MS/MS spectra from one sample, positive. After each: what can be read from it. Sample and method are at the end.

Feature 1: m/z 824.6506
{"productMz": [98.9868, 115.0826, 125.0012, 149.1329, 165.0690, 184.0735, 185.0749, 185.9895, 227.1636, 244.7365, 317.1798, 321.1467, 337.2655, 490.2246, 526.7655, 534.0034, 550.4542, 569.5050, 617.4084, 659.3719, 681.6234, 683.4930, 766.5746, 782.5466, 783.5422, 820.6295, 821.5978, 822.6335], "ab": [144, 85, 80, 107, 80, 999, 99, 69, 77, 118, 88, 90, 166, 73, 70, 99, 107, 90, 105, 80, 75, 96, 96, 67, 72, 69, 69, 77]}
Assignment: [M+H]+ of PC O-40:4, C48H90NO7P (rule-based lipid annotation). Sum composition; the individual chains are not resolved. It comes off at 1.7 min.
Fragment ions: 149.1329 C11H17+ | 165.0690 C13H9+ | 227.1636 C13H23O3+ | 550.4542 C34H63O3P+• | 569.5050 C35H70O3P+ | 766.5746 C44H81NO7P+ (C4H10 lost)

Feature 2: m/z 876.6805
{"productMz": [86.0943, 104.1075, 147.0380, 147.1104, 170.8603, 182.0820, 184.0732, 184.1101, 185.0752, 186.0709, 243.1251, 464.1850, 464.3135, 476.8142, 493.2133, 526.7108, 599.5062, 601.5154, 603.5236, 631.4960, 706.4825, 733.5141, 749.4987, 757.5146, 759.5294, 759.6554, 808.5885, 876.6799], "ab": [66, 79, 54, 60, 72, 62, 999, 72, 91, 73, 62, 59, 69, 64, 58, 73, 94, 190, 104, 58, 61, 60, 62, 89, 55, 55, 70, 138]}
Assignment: ether phosphatidylcholine; PC O-44:6; C52H94NO7P; [M+H]+. It comes off at 1.7 min.
Fragment ions: 104.1075 C5H14NO+ | 182.0820 C9H12NO3+ | 184.1101 C6H19NO3P+ | 599.5062 C39H67O4+ | 601.5154 C39H69O4+ | 706.4825 C40H69NO7P+ | 733.5141 C43H74O7P+ | 876.6799 C52H95NO7P+ (precursor)

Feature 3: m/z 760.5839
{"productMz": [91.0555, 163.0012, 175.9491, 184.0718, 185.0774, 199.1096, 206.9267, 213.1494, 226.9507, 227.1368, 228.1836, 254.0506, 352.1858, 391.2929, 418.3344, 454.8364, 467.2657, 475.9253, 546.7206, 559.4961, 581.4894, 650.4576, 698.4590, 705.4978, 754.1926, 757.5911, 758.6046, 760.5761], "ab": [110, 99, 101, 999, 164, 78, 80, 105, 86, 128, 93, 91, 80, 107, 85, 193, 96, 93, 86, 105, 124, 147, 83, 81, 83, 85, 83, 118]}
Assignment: Lipid: PC 34:1 (C42H82NO8P, [M+H]+). Sum composition; the individual chains are not resolved. It comes off at 3.7 min.
Fragment ions: 163.0012 CH8O7P+ | 199.1096 C7H20O4P+ | 213.1494 C12H21O3+ | 352.1858 C15H31NO6P+ | 760.5761 C42H83NO8P+ (precursor)

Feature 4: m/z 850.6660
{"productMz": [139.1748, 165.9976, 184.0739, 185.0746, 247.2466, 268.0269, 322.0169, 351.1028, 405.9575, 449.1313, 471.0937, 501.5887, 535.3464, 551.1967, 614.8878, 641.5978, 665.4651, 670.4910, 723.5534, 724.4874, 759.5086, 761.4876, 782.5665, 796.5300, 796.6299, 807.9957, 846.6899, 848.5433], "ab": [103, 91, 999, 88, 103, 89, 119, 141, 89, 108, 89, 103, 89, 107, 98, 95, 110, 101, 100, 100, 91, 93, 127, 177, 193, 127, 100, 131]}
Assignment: ether phosphatidylcholine; PC O-42:5; C50H92NO7P; [M+H]+. Sum composition; the individual chains are not resolved. It comes off at 2.6 min.
Fragment ions: 670.4910 C38H71O7P+• | 796.6299 C47H89O7P+•

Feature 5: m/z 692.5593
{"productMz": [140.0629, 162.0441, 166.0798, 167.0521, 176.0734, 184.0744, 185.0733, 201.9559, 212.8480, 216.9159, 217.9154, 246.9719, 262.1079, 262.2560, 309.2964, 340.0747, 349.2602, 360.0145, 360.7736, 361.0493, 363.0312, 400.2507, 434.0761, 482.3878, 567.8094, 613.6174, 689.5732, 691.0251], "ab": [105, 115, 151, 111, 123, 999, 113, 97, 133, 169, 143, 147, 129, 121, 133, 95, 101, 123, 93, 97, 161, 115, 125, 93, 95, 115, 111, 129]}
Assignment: [M+H]+ of PC O-30:0, C38H78NO7P (rule-based lipid annotation). Only the total of carbons and double bonds is known. It comes off at 3.4 min.

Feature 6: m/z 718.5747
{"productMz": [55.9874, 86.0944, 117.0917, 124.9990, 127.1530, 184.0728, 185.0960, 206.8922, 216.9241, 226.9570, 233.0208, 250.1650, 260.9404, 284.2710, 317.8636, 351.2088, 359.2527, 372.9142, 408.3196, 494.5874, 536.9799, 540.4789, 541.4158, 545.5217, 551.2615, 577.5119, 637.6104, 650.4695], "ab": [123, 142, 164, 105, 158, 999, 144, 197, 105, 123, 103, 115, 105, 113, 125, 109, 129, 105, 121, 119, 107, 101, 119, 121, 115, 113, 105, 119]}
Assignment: ether phosphatidylcholine; PC O-32:1; C40H80NO7P; [M+H]+. Only the total of carbons and double bonds is known. It comes off at 3.8 min.
Fragment ions: 117.0917 C6H13O2+ | 124.9990 C2H6O4P+ | 185.0960 C13H13O+ | 233.0208 C8H10O6P+

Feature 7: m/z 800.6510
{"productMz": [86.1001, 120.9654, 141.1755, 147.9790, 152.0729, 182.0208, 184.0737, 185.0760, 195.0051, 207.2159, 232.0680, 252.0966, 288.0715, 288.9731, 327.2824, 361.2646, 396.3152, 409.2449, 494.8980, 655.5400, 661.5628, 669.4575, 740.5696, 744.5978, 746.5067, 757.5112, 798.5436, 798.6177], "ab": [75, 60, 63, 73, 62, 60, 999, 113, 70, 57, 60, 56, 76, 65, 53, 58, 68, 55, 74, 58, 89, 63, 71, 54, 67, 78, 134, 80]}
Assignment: Level 3: PC O-38:2 | C46H90NO7P | [M+H]+. Only the total of carbons and double bonds is known. It comes off at 3.1 min.
Fragment ions: 147.9790 C3H3NO4P+ | 182.0208 C4H9NO5P+ | 195.0051 C5H8O6P+ | 655.5400 C39H76O5P+

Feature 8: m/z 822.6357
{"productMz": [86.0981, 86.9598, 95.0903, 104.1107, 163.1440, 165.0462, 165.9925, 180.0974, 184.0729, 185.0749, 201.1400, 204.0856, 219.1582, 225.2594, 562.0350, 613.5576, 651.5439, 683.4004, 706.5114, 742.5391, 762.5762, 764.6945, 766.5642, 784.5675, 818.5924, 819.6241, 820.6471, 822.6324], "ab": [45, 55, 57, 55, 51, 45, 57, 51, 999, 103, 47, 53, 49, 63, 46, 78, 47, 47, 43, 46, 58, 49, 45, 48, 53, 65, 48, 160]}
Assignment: [M+H]+ of PC O-40:5, C48H88NO7P (rule-based lipid annotation). It comes off at 1.8 min.
Fragment ions: 219.1582 C11H23O4+ | 613.5576 C41H73O3+ | 762.5762 C45H81NO6P+ (C3H8O lost)

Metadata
Acquired on: maXis
Method: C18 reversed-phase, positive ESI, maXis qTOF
Run type: blank
Title: Cross Sectional CF Sputum Samples
